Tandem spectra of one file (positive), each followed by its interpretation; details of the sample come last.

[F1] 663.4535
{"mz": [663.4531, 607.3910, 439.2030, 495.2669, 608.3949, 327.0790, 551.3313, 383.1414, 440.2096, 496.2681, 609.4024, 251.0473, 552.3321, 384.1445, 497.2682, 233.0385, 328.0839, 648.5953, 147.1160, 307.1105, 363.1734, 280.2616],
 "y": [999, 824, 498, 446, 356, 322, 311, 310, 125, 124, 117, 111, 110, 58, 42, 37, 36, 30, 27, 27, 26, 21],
 "ion": ["C42H64O4P+ precursor", "C38H56O4P+ loss of C4H8", "C26H32O4P+", "C30H40O4P+", "", "", "", "C22H24O4P+", "C26H33O4P+•", "", "", "", "", "", "", "", "", "", "", "", "", ""]}
Call: Putatively Tris(2,4-di-tert-butylphenyl)phosphate (C42H63O4P, [M+H]+): CC(C)(C)c1ccc(OP(=O)(Oc2ccc(C(C)(C)C)cc2C(C)(C)C)Oc2ccc(C(C)(C)C)cc2C(C)(C)C)c(C(C)(C)C)c1. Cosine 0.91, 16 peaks. tR 9.3 min.

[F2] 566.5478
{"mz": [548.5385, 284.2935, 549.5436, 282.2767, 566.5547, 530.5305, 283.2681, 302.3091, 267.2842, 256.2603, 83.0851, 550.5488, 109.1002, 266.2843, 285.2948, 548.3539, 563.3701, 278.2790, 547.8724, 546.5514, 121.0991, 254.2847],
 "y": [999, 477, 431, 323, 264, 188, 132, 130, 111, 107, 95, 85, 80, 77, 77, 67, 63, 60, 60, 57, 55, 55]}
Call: No confident match or formula. tR 9.3 min.

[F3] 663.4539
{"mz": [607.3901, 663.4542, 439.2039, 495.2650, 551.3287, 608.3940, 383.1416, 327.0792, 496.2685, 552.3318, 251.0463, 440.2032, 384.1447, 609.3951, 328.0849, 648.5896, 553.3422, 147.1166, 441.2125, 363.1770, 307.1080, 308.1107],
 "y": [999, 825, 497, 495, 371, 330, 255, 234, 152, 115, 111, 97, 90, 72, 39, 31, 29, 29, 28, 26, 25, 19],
 "ion": ["C38H56O4P+ loss of C4H8", "C42H64O4P+ precursor", "C26H32O4P+", "C30H40O4P+", "C34H48O4P+", "", "C22H24O4P+", "", "", "", "", "", "", "", "", "", "", "", "", "", "", ""]}
Call: Neutral formula C42H63O4P ([M+H]+); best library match Tris(2,4-di-tert-butylphenyl)phosphate, SMILES CC(C)(C)c1ccc(OP(=O)(Oc2ccc(C(C)(C)C)cc2C(C)(C)C)Oc2ccc(C(C)(C)C)cc2C(C)(C)C)c(C(C)(C)C)c1. Isomers are not excluded. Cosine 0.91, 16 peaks. tR 9.3 min.

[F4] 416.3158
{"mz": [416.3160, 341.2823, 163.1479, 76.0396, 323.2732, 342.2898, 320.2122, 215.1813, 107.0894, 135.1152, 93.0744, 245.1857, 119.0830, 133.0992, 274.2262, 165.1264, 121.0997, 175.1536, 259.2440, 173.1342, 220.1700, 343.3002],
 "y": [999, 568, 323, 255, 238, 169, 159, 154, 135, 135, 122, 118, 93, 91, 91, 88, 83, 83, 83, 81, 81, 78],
 "ion": ["C26H42NO3+ precursor", "C24H37O+ loss of C2H5NO2", "C12H19+", "C2H6NO2+", "C24H35+ loss of C2H7NO3", "C24H38O+•", "C23H28O+•", "", "", "", "", "", "", "", "", "C11H17O+", "", "", "", "", "C14H22NO+", "C24H39O+ loss of C2H3NO2"]}
Call: The ion is C26H42NO3+. tR 9.5 min.
Candidates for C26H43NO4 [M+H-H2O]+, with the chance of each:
- Glycolithocholic acid, CC(CCC(=O)NCC(=O)O)C1CCC2C3CCC4CC(O)CCC4(C)C3CCC12C: 26%
- something else: 74%

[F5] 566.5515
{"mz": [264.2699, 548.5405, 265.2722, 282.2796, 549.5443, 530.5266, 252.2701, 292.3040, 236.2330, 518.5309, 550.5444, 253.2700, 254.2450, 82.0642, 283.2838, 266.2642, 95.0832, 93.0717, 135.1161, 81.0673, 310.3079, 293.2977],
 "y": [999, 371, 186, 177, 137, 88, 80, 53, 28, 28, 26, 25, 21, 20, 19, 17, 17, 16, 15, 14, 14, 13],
 "ion": ["", "C36H70NO2+ loss of H2O", "", "C18H36NO+", "", "C36H68NO+ loss of 2 H2O", "", "", "", "", "", "", "", "", "", "", "", "", "", "", "", ""]}
Call: Fragments are those of a ceramide. Mass fits Cer 18:1;O2/18:0, C36H71NO3, as [M+H]+. Double-bond positions are not determined. tR 9.5 min.

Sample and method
Source: Homo sapiens
MS platform: maXis
Extract: 90% ethanol-water
Material: feces (swab extract)
Data set: AMG Veg 500 09222016
Accession: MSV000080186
